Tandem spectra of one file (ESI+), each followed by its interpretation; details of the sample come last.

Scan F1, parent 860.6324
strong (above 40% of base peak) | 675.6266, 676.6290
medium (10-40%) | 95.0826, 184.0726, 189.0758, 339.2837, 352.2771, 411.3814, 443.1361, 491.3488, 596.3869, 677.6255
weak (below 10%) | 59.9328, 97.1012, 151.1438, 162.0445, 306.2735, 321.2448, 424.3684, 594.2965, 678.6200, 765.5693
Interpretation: [M+H]+ of PS 41:1, C47H90NO10P (rule-based lipid annotation). Elutes at 634 s.

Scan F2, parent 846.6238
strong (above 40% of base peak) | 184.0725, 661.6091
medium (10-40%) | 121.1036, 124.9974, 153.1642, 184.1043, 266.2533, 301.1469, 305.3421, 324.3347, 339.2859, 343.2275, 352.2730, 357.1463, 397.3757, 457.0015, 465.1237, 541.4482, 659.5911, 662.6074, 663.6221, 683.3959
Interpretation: Fragments are those of a phosphatidylserine. Mass fits PS 40:1, C46H88NO10P, as [M+H]+. Elutes at 621 s.

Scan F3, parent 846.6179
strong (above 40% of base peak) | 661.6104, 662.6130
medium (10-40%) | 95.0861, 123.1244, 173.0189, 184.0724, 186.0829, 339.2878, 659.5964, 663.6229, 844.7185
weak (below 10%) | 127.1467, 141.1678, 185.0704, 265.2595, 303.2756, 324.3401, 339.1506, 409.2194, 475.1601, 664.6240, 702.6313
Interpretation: Lipid: PS 40:1 (C46H88NO10P, [M+H]+). Elutes at 449 s.

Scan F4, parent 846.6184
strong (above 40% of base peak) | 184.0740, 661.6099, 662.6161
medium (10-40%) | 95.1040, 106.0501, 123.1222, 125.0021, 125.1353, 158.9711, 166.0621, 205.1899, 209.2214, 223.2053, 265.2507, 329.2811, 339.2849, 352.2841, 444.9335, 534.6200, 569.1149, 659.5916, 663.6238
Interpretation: Fragments are those of a phosphatidylserine. Mass fits PS 40:1, C46H88NO10P, as [M+H]+. Elutes at 451 s.

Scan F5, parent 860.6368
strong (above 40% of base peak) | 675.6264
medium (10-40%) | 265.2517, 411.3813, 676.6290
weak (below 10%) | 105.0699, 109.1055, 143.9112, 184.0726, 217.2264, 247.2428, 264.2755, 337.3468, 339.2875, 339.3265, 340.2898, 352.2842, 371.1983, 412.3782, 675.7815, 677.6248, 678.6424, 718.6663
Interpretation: phosphatidylserine; PS 41:1; C47H90NO10P; [M+H]+. Elutes at 673 s.

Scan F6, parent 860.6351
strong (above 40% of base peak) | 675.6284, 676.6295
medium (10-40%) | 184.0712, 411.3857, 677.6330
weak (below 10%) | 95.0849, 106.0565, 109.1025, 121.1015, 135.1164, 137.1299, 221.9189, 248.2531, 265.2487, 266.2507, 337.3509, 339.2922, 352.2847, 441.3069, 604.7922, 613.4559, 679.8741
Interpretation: [M+H]+ of PS 41:1, C47H90NO10P (rule-based lipid annotation). Elutes at 399 s.

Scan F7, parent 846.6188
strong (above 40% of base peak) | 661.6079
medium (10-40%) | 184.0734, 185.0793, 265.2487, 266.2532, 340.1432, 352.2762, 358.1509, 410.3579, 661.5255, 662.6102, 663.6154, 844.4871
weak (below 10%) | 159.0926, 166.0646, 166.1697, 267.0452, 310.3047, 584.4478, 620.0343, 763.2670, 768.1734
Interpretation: Level 3: PS 40:1 | C46H88NO10P | [M+H]+. Elutes at 620 s.

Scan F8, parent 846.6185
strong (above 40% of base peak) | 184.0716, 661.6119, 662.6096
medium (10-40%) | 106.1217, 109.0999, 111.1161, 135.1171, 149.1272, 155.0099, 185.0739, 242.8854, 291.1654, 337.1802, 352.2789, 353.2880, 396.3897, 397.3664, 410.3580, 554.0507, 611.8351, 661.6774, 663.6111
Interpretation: [M+H]+ of PS 40:1, C46H88NO10P (rule-based lipid annotation). Elutes at 623 s.

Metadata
Acquired on: maXis
Study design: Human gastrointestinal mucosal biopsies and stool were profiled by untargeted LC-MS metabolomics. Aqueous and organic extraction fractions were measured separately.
Method: organic extract, maXis
Run type: blank
Data set: Human dataset
Tags: Human, Gastrointestinal tract
